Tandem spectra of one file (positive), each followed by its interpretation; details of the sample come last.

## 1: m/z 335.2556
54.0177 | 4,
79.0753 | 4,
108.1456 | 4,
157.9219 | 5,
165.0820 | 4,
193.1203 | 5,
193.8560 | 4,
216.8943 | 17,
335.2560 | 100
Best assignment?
Not annotated. Observed at 1519 s.

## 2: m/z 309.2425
59.0495 | 34 (C3H7O+),
119.0858 | 44 (C9H11+),
133.1013 | 26 (C10H13+),
137.0963 | 28 (C9H13O+),
161.1327 | 34 (C12H17+),
165.0914 | 26 (C10H13O2+),
217.2749 | 60,
231.2109 | 60 (C17H27+),
277.2166 | 100 (C18H29O2+),
309.2401 | 61 (precursor)
Best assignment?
The ion is C19H33O3+. Confidence 0.98. Observed at 1475 s.

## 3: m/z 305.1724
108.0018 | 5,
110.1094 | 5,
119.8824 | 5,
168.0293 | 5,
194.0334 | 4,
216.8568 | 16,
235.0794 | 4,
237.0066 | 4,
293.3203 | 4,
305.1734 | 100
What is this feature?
Not annotated. Observed at 1441 s.

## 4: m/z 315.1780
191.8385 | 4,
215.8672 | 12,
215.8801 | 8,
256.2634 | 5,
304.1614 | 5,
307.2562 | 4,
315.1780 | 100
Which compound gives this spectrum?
Unknown. Observed at 1458 s.

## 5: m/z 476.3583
57.0338 | 3,
81.0701 | 4,
95.0858 | 5 (C7H11+),
109.1011 | 5 (C8H13+),
117.0547 | 42 (C5H9O3+),
159.0655 | 9 (C7H11O4+),
265.2526 | 8 (C18H33O+),
339.2897 | 26 (C21H39O3+),
381.3001 | 100 (C23H41O4+),
441.3203 | 3
What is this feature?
Likely formula C25H46O7 ([M+NH4]+, ion C25H50NO7+). Confidence 0.99. Observed at 1507 s.
Chance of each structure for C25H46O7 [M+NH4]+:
CCCCCCCCCCCCCCCC(CC(=O)OC(CO)COC(C)=O)OC(C)=O: 9%
something else: 91%

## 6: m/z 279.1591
67.0544 | 18 (C5H7+),
69.0700 | 22 (C5H9+),
81.0700 | 23 (C6H9+),
95.0857 | 22 (C7H11+),
107.0855 | 18 (C8H11+),
121.1012 | 20,
135.1169 | 25 (C10H15+),
149.0235 | 100 (C8H5O3+),
153.1274 | 46 (C10H17O+),
261.2213 | 25
Best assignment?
Likely formula C16H22O4 ([M+H]+, ion C16H23O4+). Confidence 0.94. Observed at 1486 s.
Chance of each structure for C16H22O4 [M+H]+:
Dibutyl phthalate, CCCCOC(=O)c1ccccc1C(=O)OCCCC: 16%
Octyl hydrogen phthalate, CCCCCCCCOC(=O)c1ccccc1C(=O)O: 6%
MEHP, CCCCC(CC)COC(=O)c1ccccc1C(=O)O: 4%
something else: 74%

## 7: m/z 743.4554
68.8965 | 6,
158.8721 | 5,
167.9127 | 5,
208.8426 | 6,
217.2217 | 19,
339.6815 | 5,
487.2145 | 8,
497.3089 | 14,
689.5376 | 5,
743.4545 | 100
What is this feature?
No confident match or formula. Observed at 1465 s.

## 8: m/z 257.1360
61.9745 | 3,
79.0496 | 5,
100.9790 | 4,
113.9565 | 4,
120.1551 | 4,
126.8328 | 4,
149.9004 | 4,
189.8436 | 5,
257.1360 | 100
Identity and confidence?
Unknown. Observed at 1481 s.

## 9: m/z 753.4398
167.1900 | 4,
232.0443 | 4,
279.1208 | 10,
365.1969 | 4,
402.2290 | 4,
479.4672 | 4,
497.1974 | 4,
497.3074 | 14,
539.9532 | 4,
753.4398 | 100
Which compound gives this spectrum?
Unassigned. Observed at 1496 s.

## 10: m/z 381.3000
69.0701 | 15 (C5H9+),
81.0701 | 11 (C6H9+),
83.0856 | 18 (C6H11+),
95.0857 | 21 (C7H11+),
97.1013 | 14 (C7H13+),
109.1014 | 14 (C8H13+),
121.1014 | 9,
135.1169 | 9 (C10H15+),
265.2531 | 15 (C18H33O+),
381.3002 | 100 (precursor)
Annotation?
The ion is C23H41O4+. Class: Glycerolipids. Confidence 1.00. Observed at 1463 s.

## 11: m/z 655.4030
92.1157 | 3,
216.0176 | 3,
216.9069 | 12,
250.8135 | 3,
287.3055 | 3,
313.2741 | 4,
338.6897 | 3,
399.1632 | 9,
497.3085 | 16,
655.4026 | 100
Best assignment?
Not annotated. Observed at 1467 s.

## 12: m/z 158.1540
52.0251 | 2,
57.0702 | 3 (C4H9+),
62.0681 | 2,
101.9148 | 2,
102.0915 | 18 (C5H12NO+),
148.0109 | 3,
158.1542 | 100 (precursor)
Best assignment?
Likely formula C9H19NO ([M+H]+, ion C9H20NO+). Confidence 0.95. Observed at 1444 s.
Chance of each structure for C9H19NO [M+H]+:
N,N-dibutylformamide, CCCCN(C=O)CCCC: 27%
N-tert-butyl-2,2-dimethylpropanamide, CC(C)(C)NC(=O)C(C)(C)C: 4%
something else: 69%

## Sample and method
Source given for the study: environmental samples
Study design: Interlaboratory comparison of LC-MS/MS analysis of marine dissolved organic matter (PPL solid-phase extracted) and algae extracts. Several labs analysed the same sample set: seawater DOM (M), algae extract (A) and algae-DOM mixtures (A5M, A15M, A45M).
Sample metadata: material: algae extract; method: laboratory 24; extract: PPL solid-phase extraction
Study: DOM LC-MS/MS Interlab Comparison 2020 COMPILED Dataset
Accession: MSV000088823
